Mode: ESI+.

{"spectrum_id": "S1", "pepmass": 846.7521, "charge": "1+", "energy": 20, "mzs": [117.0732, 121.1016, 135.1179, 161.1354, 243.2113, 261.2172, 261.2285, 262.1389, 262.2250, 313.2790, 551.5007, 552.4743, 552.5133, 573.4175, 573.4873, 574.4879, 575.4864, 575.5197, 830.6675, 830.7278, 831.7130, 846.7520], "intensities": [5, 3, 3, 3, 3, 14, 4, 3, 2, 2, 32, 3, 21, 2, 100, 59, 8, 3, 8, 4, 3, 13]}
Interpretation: Composition C53H100NO6+; not identified further. Class: Glycerolipids. It comes off at 8.2 min.
Fragment ions: 551.5007 = C35H67O4+; 573.4873 = C37H65O4+; 574.4879 = C36H64NO4+; 846.7520 = C53H100NO6+ (precursor)

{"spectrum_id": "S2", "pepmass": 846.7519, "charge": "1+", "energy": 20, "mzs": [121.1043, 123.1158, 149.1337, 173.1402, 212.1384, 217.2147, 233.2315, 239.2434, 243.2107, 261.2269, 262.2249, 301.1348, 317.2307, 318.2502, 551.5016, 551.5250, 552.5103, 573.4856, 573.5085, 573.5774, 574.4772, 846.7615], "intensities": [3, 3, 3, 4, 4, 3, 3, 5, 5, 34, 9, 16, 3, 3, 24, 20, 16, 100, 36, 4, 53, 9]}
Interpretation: Composition C53H100NO6+; not identified further. Class: Glycerolipids. It comes off at 8.3 min.
Fragment ions: 243.2107 = C18H27+; 551.5016 = C35H67O4+; 573.4856 = C37H65O4+; 573.5085 = C34H69O6+; 574.4772 = C36H64NO4+; 846.7615 = C53H100NO6+ (precursor)

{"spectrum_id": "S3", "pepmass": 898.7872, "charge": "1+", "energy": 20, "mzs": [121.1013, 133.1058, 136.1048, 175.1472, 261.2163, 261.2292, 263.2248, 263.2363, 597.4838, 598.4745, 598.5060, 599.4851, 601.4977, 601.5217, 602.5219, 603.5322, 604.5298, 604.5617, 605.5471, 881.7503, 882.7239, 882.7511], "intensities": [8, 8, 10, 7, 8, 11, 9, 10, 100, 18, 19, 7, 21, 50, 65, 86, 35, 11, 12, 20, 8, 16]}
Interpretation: Composition C57H104NO6+; not identified further. Class: Glycerolipids. It comes off at 8.4 min.
Fragment ions: 121.1013 = C9H13+; 175.1472 = C13H19+; 263.2363 = C18H31O+; 597.4838 = C39H65O4+; 598.5060 = C35H68NO6+; 601.5217 = C39H69O4+; 603.5322 = C39H71O4+; 604.5298 = C38H70NO4+; 604.5617 = C39H74NO3+; 605.5471 = C39H73O4+; 882.7511 = C56H100NO6+ (loss of CH4)

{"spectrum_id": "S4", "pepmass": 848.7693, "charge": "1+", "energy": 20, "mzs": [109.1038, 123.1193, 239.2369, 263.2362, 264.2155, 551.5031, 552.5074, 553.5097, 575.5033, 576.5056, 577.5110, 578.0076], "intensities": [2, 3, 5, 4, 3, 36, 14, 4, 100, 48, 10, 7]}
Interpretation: [M+NH4]+ of TG 50:2, C53H98O6 (rule-based lipid annotation). Only the total of carbons and double bonds is known. It comes off at 8.5 min.
Fragment ions: 239.2369 = C16H31O+; 263.2362 = C18H31O+; 551.5031 = C35H67O4+; 575.5033 = C37H67O4+

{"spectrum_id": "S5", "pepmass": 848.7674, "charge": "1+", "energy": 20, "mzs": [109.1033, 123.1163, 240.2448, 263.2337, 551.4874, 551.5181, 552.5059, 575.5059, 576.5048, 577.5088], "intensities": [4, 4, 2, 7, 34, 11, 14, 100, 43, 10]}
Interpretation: Composition C53H102NO6+; not identified further. Class: Glycerolipids. It comes off at 8.4 min.
Fragment ions: 575.5059 = C37H67O4+; 576.5048 = C36H66NO4+

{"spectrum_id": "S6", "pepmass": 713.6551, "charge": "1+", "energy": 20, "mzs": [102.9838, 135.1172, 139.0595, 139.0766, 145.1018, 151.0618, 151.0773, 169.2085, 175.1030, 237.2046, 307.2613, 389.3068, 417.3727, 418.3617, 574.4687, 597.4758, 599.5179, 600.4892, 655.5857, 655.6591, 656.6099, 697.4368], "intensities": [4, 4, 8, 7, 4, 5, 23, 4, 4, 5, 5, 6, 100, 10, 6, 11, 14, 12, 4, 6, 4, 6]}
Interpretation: Composition C46H85N2O3+; not identified further. Another ion of the same compound would help confirm this. It comes off at 8.4 min.
Fragment ions: 135.1172 = C10H15+; 139.0766 = C8H11O2+; 145.1018 = C11H13+; 307.2613 = C20H35O2+; 389.3068 = C25H41O3+; 417.3727 = C28H49O2+; 599.5179 = C38H67N2O3+

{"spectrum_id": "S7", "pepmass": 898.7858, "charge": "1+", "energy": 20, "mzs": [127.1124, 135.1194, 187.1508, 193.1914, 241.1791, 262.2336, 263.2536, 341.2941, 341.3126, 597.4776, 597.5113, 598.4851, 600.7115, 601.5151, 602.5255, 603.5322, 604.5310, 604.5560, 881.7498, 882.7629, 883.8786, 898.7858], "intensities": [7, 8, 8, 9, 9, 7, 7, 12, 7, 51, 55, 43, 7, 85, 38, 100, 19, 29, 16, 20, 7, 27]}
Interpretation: Composition C57H104NO6+; not identified further. Class: Glycerolipids. It comes off at 8.4 min.
Fragment ions: 127.1124 = C8H15O+; 241.1791 = C14H25O3+; 597.5113 = C36H69O6+; 598.4851 = C38H64NO4+; 601.5151 = C39H69O4+; 603.5322 = C39H71O4+; 604.5310 = C38H70NO4+; 604.5560 = C35H74NO6+; 882.7629 = C56H100NO6+ (loss of CH4); 898.7858 = C57H104NO6+ (precursor)

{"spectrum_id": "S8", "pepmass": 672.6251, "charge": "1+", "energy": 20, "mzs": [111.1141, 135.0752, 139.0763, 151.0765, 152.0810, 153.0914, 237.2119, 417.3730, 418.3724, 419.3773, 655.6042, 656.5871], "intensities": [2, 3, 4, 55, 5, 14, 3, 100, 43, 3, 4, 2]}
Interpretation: Composition C44H82NO3+; not identified further. It comes off at 8.4 min.
Fragment ions: 151.0765 = C9H11O2+; 153.0914 = C9H13O2+; 417.3730 = C28H49O2+; 418.3724 = C27H48NO2+

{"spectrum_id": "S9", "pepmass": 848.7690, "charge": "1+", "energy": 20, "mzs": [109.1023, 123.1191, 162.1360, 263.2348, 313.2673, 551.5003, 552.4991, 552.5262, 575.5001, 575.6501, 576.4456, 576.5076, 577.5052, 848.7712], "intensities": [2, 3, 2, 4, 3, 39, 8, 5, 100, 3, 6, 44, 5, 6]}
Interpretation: triacylglycerol; TG 50:2; C53H98O6; [M+NH4]+. Sum composition; the individual chains are not resolved. It comes off at 8.4 min.
Fragment ions: 551.5003 = C35H67O4+; 552.4991 = C34H66NO4+; 575.5001 = C37H67O4+; 848.7712 = C53H102NO6+ (precursor)

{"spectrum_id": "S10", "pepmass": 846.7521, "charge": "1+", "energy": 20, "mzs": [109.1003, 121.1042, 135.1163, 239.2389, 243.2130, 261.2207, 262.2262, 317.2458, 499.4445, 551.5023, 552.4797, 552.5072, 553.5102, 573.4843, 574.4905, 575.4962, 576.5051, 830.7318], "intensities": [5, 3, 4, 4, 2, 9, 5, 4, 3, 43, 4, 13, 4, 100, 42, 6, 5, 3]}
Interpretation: Level 3: TG 50:3 | C53H96O6 | [M+NH4]+. It comes off at 8.2 min.
Fragment ions: 109.1003 = C8H13+; 135.1163 = C10H15+; 261.2207 = C18H29O+; 317.2458 = C21H33O2+; 551.5023 = C35H67O4+; 573.4843 = C37H65O4+; 576.5051 = C36H66NO4+

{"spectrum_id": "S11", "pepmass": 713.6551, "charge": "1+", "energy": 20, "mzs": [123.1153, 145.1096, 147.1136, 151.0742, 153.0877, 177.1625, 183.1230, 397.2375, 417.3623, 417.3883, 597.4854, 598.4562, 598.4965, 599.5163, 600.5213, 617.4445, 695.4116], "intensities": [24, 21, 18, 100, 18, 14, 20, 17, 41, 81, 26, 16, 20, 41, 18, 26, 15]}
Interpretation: Composition C46H85N2O3+; not identified further. Another ion of the same compound would help confirm this. It comes off at 8.4 min.
Fragment ions: 123.1153 = C9H15+; 147.1136 = C6H15N2O2+; 151.0742 = C9H11O2+; 177.1625 = C13H21+; 417.3883 = C27H49N2O+; 599.5163 = C38H67N2O3+

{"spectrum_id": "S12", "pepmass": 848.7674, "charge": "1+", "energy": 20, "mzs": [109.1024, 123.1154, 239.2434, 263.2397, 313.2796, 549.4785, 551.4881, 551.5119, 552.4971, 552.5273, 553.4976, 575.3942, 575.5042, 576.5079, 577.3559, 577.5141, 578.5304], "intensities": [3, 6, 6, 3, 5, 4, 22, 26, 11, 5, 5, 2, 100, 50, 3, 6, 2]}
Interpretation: Composition C53H102NO6+; not identified further. Class: Glycerolipids. It comes off at 8.4 min.
Fragment ions: 123.1154 = C9H15+; 552.4971 = C34H66NO4+; 575.5042 = C37H67O4+

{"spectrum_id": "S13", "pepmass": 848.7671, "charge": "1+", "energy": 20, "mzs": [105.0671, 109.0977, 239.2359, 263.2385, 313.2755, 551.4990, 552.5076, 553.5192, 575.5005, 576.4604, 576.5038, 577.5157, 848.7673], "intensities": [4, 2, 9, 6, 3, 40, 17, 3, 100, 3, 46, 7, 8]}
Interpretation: Composition C53H102NO6+; not identified further. Class: Glycerolipids. It comes off at 8.5 min.
Fragment ions: 239.2359 = C16H31O+; 263.2385 = C18H31O+; 551.4990 = C35H67O4+; 575.5005 = C37H67O4+; 577.5157 = C37H69O4+; 848.7673 = C53H102NO6+ (precursor)

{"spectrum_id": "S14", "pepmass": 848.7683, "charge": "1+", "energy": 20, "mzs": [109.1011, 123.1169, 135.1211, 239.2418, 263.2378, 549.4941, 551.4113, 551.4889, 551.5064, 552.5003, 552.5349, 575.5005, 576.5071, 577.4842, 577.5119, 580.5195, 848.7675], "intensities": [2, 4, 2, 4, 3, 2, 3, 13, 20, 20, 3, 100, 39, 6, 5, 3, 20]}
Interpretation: Composition C53H102NO6+; not identified further. Class: Glycerolipids. It comes off at 8.4 min.
Fragment ions: 551.5064 = C35H67O4+; 552.5003 = C34H66NO4+; 575.5005 = C37H67O4+; 577.4842 = C36H65O5+; 848.7675 = C53H102NO6+ (precursor)

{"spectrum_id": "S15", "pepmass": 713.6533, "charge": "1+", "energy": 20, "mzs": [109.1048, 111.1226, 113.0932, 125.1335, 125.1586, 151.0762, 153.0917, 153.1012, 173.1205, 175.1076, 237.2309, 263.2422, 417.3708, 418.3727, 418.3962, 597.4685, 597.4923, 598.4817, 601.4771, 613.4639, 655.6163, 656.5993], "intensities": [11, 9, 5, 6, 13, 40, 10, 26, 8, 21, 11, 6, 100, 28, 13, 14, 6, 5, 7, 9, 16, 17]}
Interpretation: Composition C46H85N2O3+; not identified further. Another ion of the same compound would help confirm this. It comes off at 8.3 min.
Fragment ions: 125.1335 = C9H17+; 151.0762 = C9H11O2+; 153.0917 = C9H13O2+; 153.1012 = C8H13N2O+; 175.1076 = C7H15N2O3+; 237.2309 = C15H29N2+; 417.3708 = C28H49O2+; 655.6163 = C43H79N2O2+ (loss of C3H6O); 656.5993 = C43H78NO3+ (loss of C3H7N)

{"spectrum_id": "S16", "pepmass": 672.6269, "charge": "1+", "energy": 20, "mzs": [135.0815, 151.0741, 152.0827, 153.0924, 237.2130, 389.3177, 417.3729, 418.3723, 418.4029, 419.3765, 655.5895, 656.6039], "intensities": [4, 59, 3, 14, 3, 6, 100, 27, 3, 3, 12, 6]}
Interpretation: Composition C44H82NO3+; not identified further. It comes off at 8.3 min.
Fragment ions: 135.0815 = C9H11O+; 151.0741 = C9H11O2+; 153.0924 = C9H13O2+; 417.3729 = C28H49O2+; 418.3723 = C27H48NO2+; 656.6039 = C43H78NO3+ (loss of CH4)

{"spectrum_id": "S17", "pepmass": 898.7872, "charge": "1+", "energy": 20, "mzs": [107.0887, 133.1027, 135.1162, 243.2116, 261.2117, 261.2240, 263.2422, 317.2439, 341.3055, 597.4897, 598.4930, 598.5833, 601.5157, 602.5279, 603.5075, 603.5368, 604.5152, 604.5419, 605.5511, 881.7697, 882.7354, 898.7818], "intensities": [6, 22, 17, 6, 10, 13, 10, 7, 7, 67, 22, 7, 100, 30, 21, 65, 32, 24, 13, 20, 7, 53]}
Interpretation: Level 3: TG 54:5 | C57H100O6 | [M+NH4]+. Only the total of carbons and double bonds is known. It comes off at 8.4 min.
Fragment ions: 133.1027 = C10H13+; 135.1162 = C10H15+; 243.2116 = C18H27+; 261.2240 = C18H29O+; 341.3055 = C21H41O3+; 597.4897 = C39H65O4+; 598.5833 = C37H76NO4+; 601.5157 = C39H69O4+; 603.5368 = C39H71O4+; 605.5511 = C39H73O4+; 898.7818 = C57H104NO6+ (precursor)

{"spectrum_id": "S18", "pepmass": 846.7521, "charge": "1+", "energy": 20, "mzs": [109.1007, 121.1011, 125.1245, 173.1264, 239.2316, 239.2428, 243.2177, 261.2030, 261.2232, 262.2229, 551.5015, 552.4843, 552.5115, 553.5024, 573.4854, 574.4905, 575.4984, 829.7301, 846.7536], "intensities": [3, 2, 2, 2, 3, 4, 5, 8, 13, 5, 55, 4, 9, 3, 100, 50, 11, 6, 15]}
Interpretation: triacylglycerol; TG 50:3; C53H96O6; [M+NH4]+. It comes off at 8.2 min.
Fragment ions: 261.2232 = C18H29O+; 551.5015 = C35H67O4+; 573.4854 = C37H65O4+; 575.4984 = C37H67O4+; 829.7301 = C53H97O6+ (loss of NH3); 846.7536 = C53H100NO6+ (precursor)

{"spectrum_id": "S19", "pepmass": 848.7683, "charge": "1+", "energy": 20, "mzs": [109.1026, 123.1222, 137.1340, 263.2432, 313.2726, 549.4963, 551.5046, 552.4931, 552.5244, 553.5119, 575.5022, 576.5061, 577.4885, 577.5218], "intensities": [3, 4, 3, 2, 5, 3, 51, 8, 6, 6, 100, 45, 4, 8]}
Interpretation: Level 3: TG 50:2 | C53H98O6 | [M+NH4]+. It comes off at 8.4 min.
Fragment ions: 313.2726 = C19H37O3+; 551.5046 = C35H67O4+; 552.4931 = C34H66NO4+; 575.5022 = C37H67O4+; 577.5218 = C37H69O4+

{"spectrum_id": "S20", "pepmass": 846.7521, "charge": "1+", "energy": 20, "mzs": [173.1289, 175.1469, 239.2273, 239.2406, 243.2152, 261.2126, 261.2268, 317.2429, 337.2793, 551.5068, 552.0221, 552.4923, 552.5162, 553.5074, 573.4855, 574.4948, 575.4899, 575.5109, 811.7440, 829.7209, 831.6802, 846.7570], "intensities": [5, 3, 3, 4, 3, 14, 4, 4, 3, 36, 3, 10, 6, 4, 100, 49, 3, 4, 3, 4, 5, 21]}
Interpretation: triacylglycerol; TG 50:3; C53H96O6; [M+NH4]+. Only the total of carbons and double bonds is known. It comes off at 8.2 min.
Fragment ions: 551.5068 = C35H67O4+; 573.4855 = C37H65O4+; 846.7570 = C53H100NO6+ (precursor)

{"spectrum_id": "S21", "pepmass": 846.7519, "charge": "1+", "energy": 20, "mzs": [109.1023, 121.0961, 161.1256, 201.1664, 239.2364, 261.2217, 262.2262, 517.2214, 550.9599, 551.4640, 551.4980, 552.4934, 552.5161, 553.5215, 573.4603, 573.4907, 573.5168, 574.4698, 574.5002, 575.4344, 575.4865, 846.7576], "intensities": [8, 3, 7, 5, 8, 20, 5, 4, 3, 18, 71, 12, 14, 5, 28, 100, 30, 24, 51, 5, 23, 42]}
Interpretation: Composition C53H100NO6+; not identified further. Class: Glycerolipids. It comes off at 8.2 min.
Fragment ions: 109.1023 = C8H13+; 239.2364 = C16H31O+; 261.2217 = C18H29O+; 551.4640 = C34H63O5+; 551.4980 = C35H67O4+; 552.4934 = C34H66NO4+; 573.4907 = C37H65O4+; 574.5002 = C33H68NO6+; 846.7576 = C53H100NO6+ (precursor)

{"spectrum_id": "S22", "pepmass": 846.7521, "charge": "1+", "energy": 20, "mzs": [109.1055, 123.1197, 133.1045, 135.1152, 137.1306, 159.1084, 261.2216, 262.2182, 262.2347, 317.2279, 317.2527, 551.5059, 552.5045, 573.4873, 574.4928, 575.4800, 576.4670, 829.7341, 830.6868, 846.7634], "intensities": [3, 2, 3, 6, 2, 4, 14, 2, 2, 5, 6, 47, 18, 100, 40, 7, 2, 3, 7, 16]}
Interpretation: triacylglycerol; TG 50:3; C53H96O6; [M+NH4]+. Sum composition; the individual chains are not resolved. It comes off at 8.2 min.
Fragment ions: 135.1152 = C10H15+; 261.2216 = C18H29O+; 317.2279 = C24H29+; 551.5059 = C35H67O4+; 552.5045 = C34H66NO4+; 573.4873 = C37H65O4+; 846.7634 = C53H100NO6+ (precursor)

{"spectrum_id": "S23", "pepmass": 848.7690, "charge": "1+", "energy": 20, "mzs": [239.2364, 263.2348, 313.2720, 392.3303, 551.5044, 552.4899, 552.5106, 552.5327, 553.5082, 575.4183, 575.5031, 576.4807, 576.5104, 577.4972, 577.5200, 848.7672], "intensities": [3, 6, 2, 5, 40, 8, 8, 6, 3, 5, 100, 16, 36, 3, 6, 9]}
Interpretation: Level 3: TG 50:2 | C53H98O6 | [M+NH4]+. Sum composition; the individual chains are not resolved. It comes off at 8.4 min.
Fragment ions: 263.2348 = C18H31O+; 392.3303 = C28H42N+; 551.5044 = C35H67O4+; 552.5327 = C35H70NO3+; 575.5031 = C37H67O4+; 577.5200 = C37H69O4+; 848.7672 = C53H102NO6+ (precursor)

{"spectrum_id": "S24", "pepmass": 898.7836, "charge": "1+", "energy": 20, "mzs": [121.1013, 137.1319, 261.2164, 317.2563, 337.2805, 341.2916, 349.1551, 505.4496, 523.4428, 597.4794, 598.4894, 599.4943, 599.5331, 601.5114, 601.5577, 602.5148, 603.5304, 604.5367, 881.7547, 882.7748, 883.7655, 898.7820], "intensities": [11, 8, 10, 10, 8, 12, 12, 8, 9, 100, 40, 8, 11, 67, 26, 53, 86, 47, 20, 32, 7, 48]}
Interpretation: Composition C57H104NO6+; not identified further. Class: Glycerolipids. It comes off at 8.4 min.
Fragment ions: 121.1013 = C9H13+; 137.1319 = C10H17+; 505.4496 = C29H61O6+; 598.4894 = C38H64NO4+; 599.5331 = C40H71O3+; 601.5577 = C40H73O3+; 602.5148 = C38H68NO4+; 603.5304 = C39H71O4+; 604.5367 = C38H70NO4+; 881.7547 = C57H101O6+ (loss of NH3); 898.7820 = C57H104NO6+ (precursor)

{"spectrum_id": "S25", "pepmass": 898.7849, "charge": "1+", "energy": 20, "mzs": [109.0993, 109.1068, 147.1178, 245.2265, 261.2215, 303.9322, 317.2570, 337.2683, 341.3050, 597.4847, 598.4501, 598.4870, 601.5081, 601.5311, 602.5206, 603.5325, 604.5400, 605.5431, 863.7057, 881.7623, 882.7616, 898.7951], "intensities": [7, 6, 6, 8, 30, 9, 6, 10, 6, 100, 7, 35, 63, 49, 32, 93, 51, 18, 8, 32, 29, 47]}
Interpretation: Composition C57H104NO6+; not identified further. Class: Glycerolipids. It comes off at 8.3 min.
Fragment ions: 147.1178 = C11H15+; 245.2265 = C18H29+; 261.2215 = C18H29O+; 341.3050 = C21H41O3+; 597.4847 = C39H65O4+; 602.5206 = C38H68NO4+; 603.5325 = C39H71O4+; 881.7623 = C57H101O6+ (loss of NH3); 882.7616 = C56H100NO6+ (loss of CH4); 898.7951 = C57H104NO6+ (precursor)

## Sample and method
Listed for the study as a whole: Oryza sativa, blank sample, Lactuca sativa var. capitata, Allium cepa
MS platform: Waters Xevo G2 Q-Tof
Run details: tissue: pericarp; organism: Cucurbita pepo var. melopepo
Title: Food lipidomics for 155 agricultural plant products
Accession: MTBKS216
